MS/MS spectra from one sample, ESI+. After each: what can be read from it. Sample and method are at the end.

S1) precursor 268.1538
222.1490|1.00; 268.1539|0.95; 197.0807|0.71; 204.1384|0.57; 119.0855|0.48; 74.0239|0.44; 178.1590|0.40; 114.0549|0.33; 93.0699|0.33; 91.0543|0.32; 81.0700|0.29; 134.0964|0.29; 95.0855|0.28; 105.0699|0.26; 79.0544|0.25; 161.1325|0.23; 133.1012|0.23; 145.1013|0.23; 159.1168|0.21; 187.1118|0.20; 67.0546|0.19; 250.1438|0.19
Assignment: Ion C14H22NO4+, likely [M+H]+ of C14H21NO4; structure open. RT 174 s.
Assigned peaks: m/z 67.0546 C5H7+; m/z 74.0239 C2H4NO2+; m/z 79.0544 C6H7+; m/z 81.0700 C6H9+; m/z 91.0543 C7H7+; m/z 93.0699 C7H9+; m/z 95.0855 C7H11+; m/z 105.0699 C8H9+; m/z 114.0549 C5H8NO2+; m/z 119.0855 C9H11+; m/z 133.1012 C10H13+; m/z 134.0964 C9H12N+; m/z 145.1013 C11H13+; m/z 159.1168 C12H15+; m/z 161.1325 C12H17+; m/z 178.1590 C12H20N+ (loss of C2H2O4); m/z 187.1118 C13H15O+ (loss of CH7NO3); m/z 197.0807 C10H13O4+ (loss of C4H9N); m/z 204.1384 C13H18NO+ (loss of CH2O2 + H2O); m/z 222.1490 C13H20NO2+ (loss of CH2O2); m/z 250.1438 C14H20NO3+ (loss of H2O); m/z 268.1539 C14H22NO4+ (precursor)

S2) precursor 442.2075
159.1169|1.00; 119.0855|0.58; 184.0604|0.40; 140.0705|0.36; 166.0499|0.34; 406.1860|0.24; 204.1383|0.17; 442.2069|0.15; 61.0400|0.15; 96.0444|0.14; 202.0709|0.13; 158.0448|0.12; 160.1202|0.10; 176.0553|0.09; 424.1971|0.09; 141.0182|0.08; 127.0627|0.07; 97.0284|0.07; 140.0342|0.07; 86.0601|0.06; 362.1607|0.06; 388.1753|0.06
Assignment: Ion C21H32NO9+, likely [M+H]+ of C21H31NO9; structure open. RT 176 s.
Assigned peaks: m/z 86.0601 C4H8NO+; m/z 96.0444 C5H6NO+; m/z 97.0284 C5H5O2+; m/z 119.0855 C9H11+; m/z 140.0342 C6H6NO3+; m/z 140.0705 C7H10NO2+; m/z 141.0182 C6H5O4+; m/z 158.0448 C6H8NO4+; m/z 159.1169 C12H15+; m/z 166.0499 C8H8NO3+; m/z 176.0553 C6H10NO5+; m/z 184.0604 C8H10NO4+; m/z 202.0709 C8H12NO5+; m/z 204.1383 C13H18NO+; m/z 362.1607 C19H24NO6+ (loss of C2H8O3); m/z 388.1753 C21H26NO6+ (loss of 3 H2O); m/z 406.1860 C21H28NO7+ (loss of 2 H2O); m/z 424.1971 C21H30NO8+ (loss of H2O); m/z 442.2069 C21H32NO9+ (precursor)

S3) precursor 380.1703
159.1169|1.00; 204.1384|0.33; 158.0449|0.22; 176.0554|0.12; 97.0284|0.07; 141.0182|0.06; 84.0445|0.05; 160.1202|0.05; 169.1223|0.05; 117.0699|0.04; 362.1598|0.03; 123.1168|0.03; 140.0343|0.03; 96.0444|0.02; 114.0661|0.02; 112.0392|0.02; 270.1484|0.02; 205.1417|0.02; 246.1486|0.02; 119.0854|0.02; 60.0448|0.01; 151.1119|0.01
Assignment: Ion formula C19H26NO7+; adduct and structure open. RT 177 s.
Assigned peaks: m/z 84.0445 C4H6NO+; m/z 97.0284 C5H5O2+; m/z 117.0699 C9H9+; m/z 141.0182 C6H5O4+; m/z 158.0449 C6H8NO4+; m/z 159.1169 C12H15+; m/z 169.1223 C10H17O2+; m/z 176.0554 C6H10NO5+; m/z 204.1384 C13H18NO+

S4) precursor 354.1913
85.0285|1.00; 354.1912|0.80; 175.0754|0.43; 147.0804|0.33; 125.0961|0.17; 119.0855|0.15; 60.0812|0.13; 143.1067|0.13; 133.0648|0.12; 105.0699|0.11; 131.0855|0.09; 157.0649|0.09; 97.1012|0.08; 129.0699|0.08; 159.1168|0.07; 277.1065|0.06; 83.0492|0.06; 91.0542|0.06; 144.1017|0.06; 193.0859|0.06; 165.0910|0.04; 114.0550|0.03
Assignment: Tentative composition C18H28NO6+. RT 177 s.
Assigned peaks: m/z 60.0812 C3H10N+; m/z 83.0492 C5H7O+; m/z 85.0285 C4H5O2+; m/z 91.0542 C7H7+; m/z 97.1012 C7H13+; m/z 105.0699 C8H9+; m/z 119.0855 C9H11+; m/z 125.0961 C8H13O+; m/z 129.0699 C10H9+; m/z 131.0855 C10H11+; m/z 133.0648 C9H9O+; m/z 143.1067 C8H15O2+; m/z 144.1017 C7H14NO2+; m/z 147.0804 C10H11O+; m/z 157.0649 C11H9O+; m/z 159.1168 C12H15+; m/z 175.0754 C11H11O2+; m/z 193.0859 C11H13O3+; m/z 277.1065 C15H17O5+ (loss of C3H11NO); m/z 354.1912 C18H28NO6+ (precursor)

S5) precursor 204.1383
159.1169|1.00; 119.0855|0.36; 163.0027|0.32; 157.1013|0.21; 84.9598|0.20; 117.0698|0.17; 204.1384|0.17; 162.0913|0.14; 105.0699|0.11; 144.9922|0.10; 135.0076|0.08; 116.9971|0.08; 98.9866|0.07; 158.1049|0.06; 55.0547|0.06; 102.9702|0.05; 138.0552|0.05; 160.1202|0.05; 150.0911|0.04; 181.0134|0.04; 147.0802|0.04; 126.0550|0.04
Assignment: Ion formula C13H18NO+; adduct and structure open. RT 178 s.
Assigned peaks: m/z 55.0547 C4H7+; m/z 105.0699 C8H9+ (loss of C5H9NO); m/z 117.0698 C9H9+ (loss of C4H9NO); m/z 119.0855 C9H11+ (loss of C4H7NO); m/z 147.0802 C10H11O+ (loss of C3H7N); m/z 150.0911 C9H12NO+ (loss of C4H6); m/z 157.1013 C12H13+ (loss of CH5NO); m/z 159.1169 C12H15+ (loss of CH3NO); m/z 162.0913 C10H12NO+ (loss of C3H6); m/z 204.1384 C13H18NO+ (precursor)

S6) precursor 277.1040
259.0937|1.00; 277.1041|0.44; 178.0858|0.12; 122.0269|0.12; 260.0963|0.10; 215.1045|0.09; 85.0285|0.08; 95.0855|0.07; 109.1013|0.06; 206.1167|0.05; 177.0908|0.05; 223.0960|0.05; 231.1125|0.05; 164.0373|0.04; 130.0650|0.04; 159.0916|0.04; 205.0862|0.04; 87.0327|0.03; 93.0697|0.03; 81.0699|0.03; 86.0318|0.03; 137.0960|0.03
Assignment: Ion C13H18NaO5+, likely [M+Na]+ of C13H18O5; structure open. RT 181 s.
Assigned peaks: m/z 85.0285 C4H5O2+; m/z 95.0855 C7H11+; m/z 109.1013 C8H13+; m/z 177.0908 C11H13O2+; m/z 215.1045 C12H16NaO2+ (loss of CH2O3); m/z 223.0960 C12H15O4+ (loss of CH3NaO); m/z 259.0937 C13H16NaO4+ (loss of H2O); m/z 277.1041 C13H18NaO5+ (precursor)

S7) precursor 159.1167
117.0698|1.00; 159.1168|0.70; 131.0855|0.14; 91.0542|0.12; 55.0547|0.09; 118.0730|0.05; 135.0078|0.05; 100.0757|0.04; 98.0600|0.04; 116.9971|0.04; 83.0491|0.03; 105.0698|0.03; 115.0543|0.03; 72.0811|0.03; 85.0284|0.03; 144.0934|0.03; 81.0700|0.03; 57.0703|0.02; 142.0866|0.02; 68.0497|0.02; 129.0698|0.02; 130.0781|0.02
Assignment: Ion formula C12H15+; adduct and structure open. May be an in-source fragment. RT 181 s.
Assigned peaks: m/z 55.0547 C4H7+; m/z 91.0542 C7H7+ (loss of C5H8); m/z 117.0698 C9H9+ (loss of C3H6); m/z 131.0855 C10H11+ (loss of C2H4); m/z 159.1168 C12H15+ (precursor)

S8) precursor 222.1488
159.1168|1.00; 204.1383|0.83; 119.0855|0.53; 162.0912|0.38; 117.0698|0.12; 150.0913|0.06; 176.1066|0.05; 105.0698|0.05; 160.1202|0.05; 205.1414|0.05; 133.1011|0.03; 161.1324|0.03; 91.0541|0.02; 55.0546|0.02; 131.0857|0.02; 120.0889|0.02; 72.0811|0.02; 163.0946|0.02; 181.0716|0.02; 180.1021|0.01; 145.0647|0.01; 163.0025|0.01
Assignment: Ion formula C13H20NO2+; adduct and structure open. RT 182 s.
Assigned peaks: m/z 105.0698 C8H9+; m/z 117.0698 C9H9+; m/z 119.0855 C9H11+; m/z 150.0913 C9H12NO+ (loss of C4H8O); m/z 159.1168 C12H15+ (loss of CH5NO2); m/z 162.0912 C10H12NO+ (loss of C3H8O); m/z 176.1066 C11H14NO+ (loss of C2H6O); m/z 204.1383 C13H18NO+ (loss of H2O)

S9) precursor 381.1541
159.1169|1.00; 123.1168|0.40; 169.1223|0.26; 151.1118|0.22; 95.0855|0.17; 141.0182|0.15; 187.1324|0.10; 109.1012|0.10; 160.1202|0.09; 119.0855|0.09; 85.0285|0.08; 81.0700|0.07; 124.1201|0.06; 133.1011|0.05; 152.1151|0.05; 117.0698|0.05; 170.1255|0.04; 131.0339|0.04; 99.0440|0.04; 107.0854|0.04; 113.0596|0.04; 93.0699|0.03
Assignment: Ion C19H25O8+, likely [M+H]+ of C19H24O8; structure open. RT 183 s.
Assigned peaks: m/z 81.0700 C6H9+; m/z 85.0285 C4H5O2+; m/z 95.0855 C7H11+; m/z 109.1012 C8H13+; m/z 117.0698 C9H9+; m/z 119.0855 C9H11+; m/z 123.1168 C9H15+; m/z 133.1011 C10H13+; m/z 141.0182 C6H5O4+; m/z 151.1118 C10H15O+; m/z 159.1169 C12H15+; m/z 169.1223 C10H17O2+; m/z 187.1324 C10H19O3+

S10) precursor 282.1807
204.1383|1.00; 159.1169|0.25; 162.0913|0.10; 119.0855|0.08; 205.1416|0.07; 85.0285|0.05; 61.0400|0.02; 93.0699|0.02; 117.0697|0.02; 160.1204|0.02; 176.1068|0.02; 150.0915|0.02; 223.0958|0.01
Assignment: Tentative composition C14H24N3O3+. RT 183 s.
Assigned peaks: m/z 85.0285 C4H5O2+; m/z 119.0855 C9H11+; m/z 159.1169 C12H15+; m/z 162.0913 C10H12NO+; m/z 204.1383 C13H18NO+ (loss of CH6N2O2)

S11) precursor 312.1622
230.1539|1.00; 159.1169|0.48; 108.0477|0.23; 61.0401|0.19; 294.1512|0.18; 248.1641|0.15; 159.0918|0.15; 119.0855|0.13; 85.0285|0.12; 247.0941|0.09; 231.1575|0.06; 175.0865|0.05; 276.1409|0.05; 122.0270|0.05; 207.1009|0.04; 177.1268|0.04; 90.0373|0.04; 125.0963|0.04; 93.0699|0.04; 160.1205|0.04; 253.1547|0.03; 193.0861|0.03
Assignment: Ion C16H26NO3S+, likely [M+H]+ of C16H25NO3S; structure open. RT 184 s.
Assigned peaks: m/z 85.0285 C4H5O2+; m/z 90.0373 C3H8NS+; m/z 108.0477 C3H10NOS+; m/z 119.0855 C9H11+; m/z 122.0270 C3H8NO2S+; m/z 159.1169 C12H15+; m/z 177.1268 C12H17O+; m/z 207.1009 C12H15O3+; m/z 230.1539 C15H20NO+ (loss of CH6O2S); m/z 248.1641 C15H22NO2+ (loss of CH4OS); m/z 276.1409 C16H22NOS+ (loss of 2 H2O); m/z 294.1512 C16H24NO2S+ (loss of H2O)

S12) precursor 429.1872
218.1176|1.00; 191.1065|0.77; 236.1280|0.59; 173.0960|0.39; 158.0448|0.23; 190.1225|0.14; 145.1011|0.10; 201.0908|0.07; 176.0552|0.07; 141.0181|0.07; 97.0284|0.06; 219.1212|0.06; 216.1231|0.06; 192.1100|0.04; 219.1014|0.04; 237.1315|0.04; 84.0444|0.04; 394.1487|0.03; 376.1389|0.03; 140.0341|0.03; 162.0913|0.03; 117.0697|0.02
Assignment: Ion C19H29N2O9+, likely [M+NH4]+ of C19H25NO9; structure open. RT 185 s.
Chance of each structure for C19H25NO9 [M+NH4]+: CC(Cc1ccc(C(C)C(=O)NC2OC(C(=O)O)C(O)C(O)C2O)cc1)C(=O)O (in silico) (0.12); none of these (0.88)
Assigned peaks: m/z 97.0284 C5H5O2+; m/z 141.0181 C6H5O4+; m/z 145.1011 C11H13+; m/z 158.0448 C6H8NO4+; m/z 173.0960 C12H13O+; m/z 176.0552 C6H10NO5+; m/z 190.1225 C12H16NO+; m/z 191.1065 C12H15O2+; m/z 201.0908 C13H13O2+; m/z 216.1231 C10H18NO4+; m/z 218.1176 C13H16NO2+; m/z 219.1014 C13H15O3+; m/z 236.1280 C13H18NO3+

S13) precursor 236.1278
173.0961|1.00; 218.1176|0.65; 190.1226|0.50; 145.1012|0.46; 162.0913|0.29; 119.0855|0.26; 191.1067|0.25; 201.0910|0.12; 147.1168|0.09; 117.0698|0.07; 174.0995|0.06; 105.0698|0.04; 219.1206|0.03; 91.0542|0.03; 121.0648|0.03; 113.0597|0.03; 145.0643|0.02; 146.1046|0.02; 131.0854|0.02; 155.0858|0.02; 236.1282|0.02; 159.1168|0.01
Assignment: Ion formula C13H18NO3+; adduct and structure open. RT 186 s.
Assigned peaks: m/z 105.0698 C8H9+; m/z 117.0698 C9H9+; m/z 119.0855 C9H11+; m/z 145.1012 C11H13+ (loss of C2H5NO3); m/z 147.1168 C11H15+ (loss of C2H3NO3); m/z 162.0913 C10H12NO+ (loss of C3H6O2); m/z 173.0961 C12H13O+ (loss of CH5NO2); m/z 190.1226 C12H16NO+ (loss of CH2O2); m/z 191.1067 C12H15O2+ (loss of CH3NO); m/z 201.0910 C13H13O2+ (loss of H2O + NH3); m/z 218.1176 C13H16NO2+ (loss of H2O); m/z 236.1282 C13H18NO3+ (precursor)

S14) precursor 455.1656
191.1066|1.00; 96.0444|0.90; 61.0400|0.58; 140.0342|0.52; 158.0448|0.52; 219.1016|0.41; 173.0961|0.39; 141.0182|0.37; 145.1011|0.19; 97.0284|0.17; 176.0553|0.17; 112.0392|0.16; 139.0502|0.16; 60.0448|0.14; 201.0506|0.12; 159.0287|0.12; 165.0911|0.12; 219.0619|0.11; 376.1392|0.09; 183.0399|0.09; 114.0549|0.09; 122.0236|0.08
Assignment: Ion C20H27N2O10+, likely [M+H]+ of C20H26N2O10; structure open. RT 187 s.
Assigned peaks: m/z 60.0448 C2H6NO+; m/z 96.0444 C5H6NO+; m/z 97.0284 C5H5O2+; m/z 112.0392 C5H6NO2+; m/z 114.0549 C5H8NO2+; m/z 122.0236 C6H4NO2+; m/z 139.0502 C6H7N2O2+; m/z 140.0342 C6H6NO3+; m/z 141.0182 C6H5O4+; m/z 145.1011 C11H13+; m/z 158.0448 C6H8NO4+; m/z 159.0287 C6H7O5+; m/z 165.0911 C10H13O2+; m/z 173.0961 C12H13O+; m/z 176.0553 C6H10NO5+; m/z 183.0399 C7H7N2O4+; m/z 191.1066 C12H15O2+; m/z 201.0506 C7H9N2O5+; m/z 219.0619 C7H11N2O6+; m/z 219.1016 C13H15O3+; m/z 376.1392 C19H22NO7+ (loss of CH5NO3)

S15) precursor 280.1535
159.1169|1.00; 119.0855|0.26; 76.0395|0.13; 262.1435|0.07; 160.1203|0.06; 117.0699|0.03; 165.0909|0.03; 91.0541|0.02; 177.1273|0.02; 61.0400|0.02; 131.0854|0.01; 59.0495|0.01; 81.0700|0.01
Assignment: Ion formula C15H22NO4+; adduct and structure open. Class: Carboxylic acids and derivatives. RT 187 s.
Assigned peaks: m/z 76.0395 C2H6NO2+; m/z 119.0855 C9H11+; m/z 159.1169 C12H15+; m/z 262.1435 C15H20NO3+ (loss of H2O)

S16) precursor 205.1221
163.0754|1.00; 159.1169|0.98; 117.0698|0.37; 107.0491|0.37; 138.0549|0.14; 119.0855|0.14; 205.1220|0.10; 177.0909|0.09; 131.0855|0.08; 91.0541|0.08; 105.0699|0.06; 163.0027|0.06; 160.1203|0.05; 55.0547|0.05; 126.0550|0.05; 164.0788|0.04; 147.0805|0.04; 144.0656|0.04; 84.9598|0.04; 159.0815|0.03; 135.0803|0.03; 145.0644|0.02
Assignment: Ion formula C13H17O2+; adduct and structure open. May be an in-source fragment. RT 187 s.
Assigned peaks: m/z 55.0547 C4H7+; m/z 91.0541 C7H7+; m/z 105.0699 C8H9+; m/z 107.0491 C7H7O+ (loss of C6H10O); m/z 117.0698 C9H9+ (loss of C4H8O2); m/z 119.0855 C9H11+ (loss of C4H6O2); m/z 131.0855 C10H11+ (loss of C3H6O2); m/z 147.0805 C10H11O+ (loss of C3H6O); m/z 159.1169 C12H15+ (loss of CH2O2); m/z 163.0754 C10H11O2+ (loss of C3H6); m/z 177.0909 C11H13O2+ (loss of C2H4); m/z 205.1220 C13H17O2+ (precursor)

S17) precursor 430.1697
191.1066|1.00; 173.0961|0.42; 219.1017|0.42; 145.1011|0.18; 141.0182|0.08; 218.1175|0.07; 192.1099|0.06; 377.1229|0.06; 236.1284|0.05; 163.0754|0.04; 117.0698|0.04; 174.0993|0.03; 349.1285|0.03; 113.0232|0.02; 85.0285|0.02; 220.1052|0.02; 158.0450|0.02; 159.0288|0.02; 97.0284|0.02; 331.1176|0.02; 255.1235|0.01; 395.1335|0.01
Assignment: Ion C19H28NO10+, likely [M+NH4]+ of C19H24O10; structure open. RT 188 s.
Chance of each structure for C19H24O10 [M+NH4]+: CC(Cc1ccc(C(C)C(=O)OC2OC(C(=O)O)C(O)C(O)C2O)cc1)C(=O)O (0.14); CC(Cc1ccc(C(C)C(=O)O)cc1)C(=O)OC1OC(C(=O)O)C(O)C(O)C1O (in silico) (0.04); none of these (0.82)
Assigned peaks: m/z 141.0182 C6H5O4+; m/z 145.1011 C11H13+; m/z 173.0961 C12H13O+; m/z 191.1066 C12H15O2+; m/z 218.1175 C13H16NO2+; m/z 219.1017 C13H15O3+; m/z 236.1284 C13H18NO3+; m/z 377.1229 C19H21O8+ (loss of 2 H2O + NH3)

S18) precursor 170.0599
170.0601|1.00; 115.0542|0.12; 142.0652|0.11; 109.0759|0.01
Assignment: Ion formula C11H8NO+; adduct and structure open. RT 188 s.
Chance of each structure: 3-amino-2-naphthoic acid, Nc1cc2ccccc2cc1C(=O)O as [M+H-H2O]+ (0.28); O=C1Cc2cncc3cccc1c23 as [M+H]+ (0.03); none of these (0.69)
Assigned peaks: m/z 115.0542 C9H7+ (loss of C2HNO); m/z 142.0652 C10H8N+ (loss of CO); m/z 170.0601 C11H8NO+ (precursor)

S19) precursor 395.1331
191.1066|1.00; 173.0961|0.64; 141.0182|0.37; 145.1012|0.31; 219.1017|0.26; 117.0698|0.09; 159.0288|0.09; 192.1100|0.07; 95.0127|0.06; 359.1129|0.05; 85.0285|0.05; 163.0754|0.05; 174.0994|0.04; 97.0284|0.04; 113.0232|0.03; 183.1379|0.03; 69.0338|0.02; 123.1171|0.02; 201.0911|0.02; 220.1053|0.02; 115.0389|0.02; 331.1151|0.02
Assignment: Ion formula C19H23O9+; adduct and structure open. RT 190 s.
Assigned peaks: m/z 85.0285 C4H5O2+; m/z 95.0127 C5H3O2+; m/z 97.0284 C5H5O2+; m/z 117.0698 C9H9+; m/z 141.0182 C6H5O4+; m/z 145.1012 C11H13+; m/z 159.0288 C6H7O5+; m/z 163.0754 C10H11O2+; m/z 173.0961 C12H13O+; m/z 191.1066 C12H15O2+; m/z 219.1017 C13H15O3+; m/z 359.1129 C19H19O7+ (loss of 2 H2O)

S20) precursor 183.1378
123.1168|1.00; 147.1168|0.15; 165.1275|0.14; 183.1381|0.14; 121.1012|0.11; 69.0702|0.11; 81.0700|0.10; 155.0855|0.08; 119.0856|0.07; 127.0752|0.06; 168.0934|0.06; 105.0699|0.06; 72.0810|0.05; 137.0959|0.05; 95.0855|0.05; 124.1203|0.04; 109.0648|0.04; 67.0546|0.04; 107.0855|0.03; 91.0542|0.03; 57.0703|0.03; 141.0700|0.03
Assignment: Ion formula C11H19O2+; adduct and structure open. RT 190 s.
Assigned peaks: m/z 69.0702 C5H9+; m/z 81.0700 C6H9+; m/z 95.0855 C7H11+ (loss of C4H8O2); m/z 105.0699 C8H9+ (loss of C3H10O2); m/z 119.0856 C9H11+ (loss of C2H8O2); m/z 121.1012 C9H13+ (loss of C2H6O2); m/z 123.1168 C9H15+ (loss of C2H4O2); m/z 127.0752 C7H11O2+ (loss of C4H8); m/z 137.0959 C9H13O+ (loss of C2H6O); m/z 147.1168 C11H15+ (loss of 2 H2O); m/z 165.1275 C11H17O+ (loss of H2O); m/z 183.1381 C11H19O2+ (precursor)

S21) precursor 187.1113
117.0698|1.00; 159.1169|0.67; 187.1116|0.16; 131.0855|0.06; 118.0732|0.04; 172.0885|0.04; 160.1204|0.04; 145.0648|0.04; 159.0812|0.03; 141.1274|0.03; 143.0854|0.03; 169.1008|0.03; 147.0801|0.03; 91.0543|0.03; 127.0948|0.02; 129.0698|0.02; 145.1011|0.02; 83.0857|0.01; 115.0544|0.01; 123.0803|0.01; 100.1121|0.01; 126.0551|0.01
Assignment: Ion formula C13H15O+; adduct and structure open. RT 192 s.
Assigned peaks: m/z 117.0698 C9H9+ (loss of C4H6O); m/z 131.0855 C10H11+ (loss of C3H4O); m/z 159.1169 C12H15+ (loss of CO); m/z 187.1116 C13H15O+ (precursor)

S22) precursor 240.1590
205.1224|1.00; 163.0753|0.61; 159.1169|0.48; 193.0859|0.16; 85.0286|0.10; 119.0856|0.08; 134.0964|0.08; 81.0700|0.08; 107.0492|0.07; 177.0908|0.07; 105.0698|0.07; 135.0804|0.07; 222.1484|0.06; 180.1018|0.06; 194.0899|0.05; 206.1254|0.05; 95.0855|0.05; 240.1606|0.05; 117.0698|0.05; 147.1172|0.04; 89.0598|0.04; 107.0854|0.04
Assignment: Ion formula C13H22NO3+; adduct and structure open. RT 192 s.
Assigned peaks: m/z 81.0700 C6H9+; m/z 85.0286 C4H5O2+; m/z 95.0855 C7H11+; m/z 105.0698 C8H9+; m/z 107.0492 C7H7O+; m/z 107.0854 C8H11+; m/z 117.0698 C9H9+; m/z 119.0856 C9H11+; m/z 135.0804 C9H11O+; m/z 147.1172 C11H15+ (loss of C2H7NO3); m/z 159.1169 C12H15+ (loss of CH7NO3); m/z 163.0753 C10H11O2+ (loss of C3H11NO); m/z 177.0908 C11H13O2+ (loss of C2H9NO); m/z 180.1018 C10H14NO2+ (loss of C3H8O); m/z 205.1224 C13H17O2+ (loss of H2O + NH3); m/z 222.1484 C13H20NO2+ (loss of H2O); m/z 240.1606 C13H22NO3+ (precursor)

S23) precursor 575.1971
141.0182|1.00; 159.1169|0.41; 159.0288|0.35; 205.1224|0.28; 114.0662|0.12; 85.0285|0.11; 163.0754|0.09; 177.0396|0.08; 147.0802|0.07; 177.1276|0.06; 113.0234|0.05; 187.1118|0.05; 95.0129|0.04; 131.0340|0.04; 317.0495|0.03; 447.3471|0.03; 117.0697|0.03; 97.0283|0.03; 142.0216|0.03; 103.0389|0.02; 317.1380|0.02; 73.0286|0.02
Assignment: Ion formula C25H35O15+; adduct and structure open. RT 193 s.
Assigned peaks: m/z 85.0285 C4H5O2+; m/z 113.0234 C5H5O3+; m/z 141.0182 C6H5O4+; m/z 147.0802 C10H11O+; m/z 159.0288 C6H7O5+; m/z 159.1169 C12H15+; m/z 163.0754 C10H11O2+; m/z 177.0396 C6H9O6+; m/z 177.1276 C12H17O+; m/z 187.1118 C13H15O+; m/z 205.1224 C13H17O2+

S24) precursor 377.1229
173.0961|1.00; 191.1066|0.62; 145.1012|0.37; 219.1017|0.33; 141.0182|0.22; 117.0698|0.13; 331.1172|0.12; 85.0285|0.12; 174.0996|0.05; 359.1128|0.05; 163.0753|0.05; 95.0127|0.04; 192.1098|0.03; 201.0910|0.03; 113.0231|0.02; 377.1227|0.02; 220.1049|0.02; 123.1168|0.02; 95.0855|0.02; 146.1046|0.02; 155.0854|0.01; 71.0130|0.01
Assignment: Tentative composition C19H21O8+. RT 194 s.
Assigned peaks: m/z 85.0285 C4H5O2+; m/z 117.0698 C9H9+; m/z 141.0182 C6H5O4+; m/z 145.1012 C11H13+; m/z 163.0753 C10H11O2+; m/z 173.0961 C12H13O+; m/z 191.1066 C12H15O2+; m/z 219.1017 C13H15O3+; m/z 331.1172 C18H19O6+ (loss of CH2O2); m/z 359.1128 C19H19O7+ (loss of H2O); m/z 377.1227 C19H21O8+ (precursor)

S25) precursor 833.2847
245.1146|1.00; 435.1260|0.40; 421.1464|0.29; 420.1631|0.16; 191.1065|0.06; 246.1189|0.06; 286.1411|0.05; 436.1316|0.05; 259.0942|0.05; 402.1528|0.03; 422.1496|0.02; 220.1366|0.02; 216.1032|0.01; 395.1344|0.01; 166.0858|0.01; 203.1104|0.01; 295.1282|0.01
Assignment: Not annotated. RT 194 s.

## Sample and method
Species: Homo sapiens
Instrument: Q Exactive
Study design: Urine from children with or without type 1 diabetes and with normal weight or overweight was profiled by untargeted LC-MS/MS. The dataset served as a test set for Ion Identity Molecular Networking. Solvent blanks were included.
Material: urine
Method: C18 RP-UHPLC, positive mode, Q Exactive
Dataset: IIN - Seed Urine Data
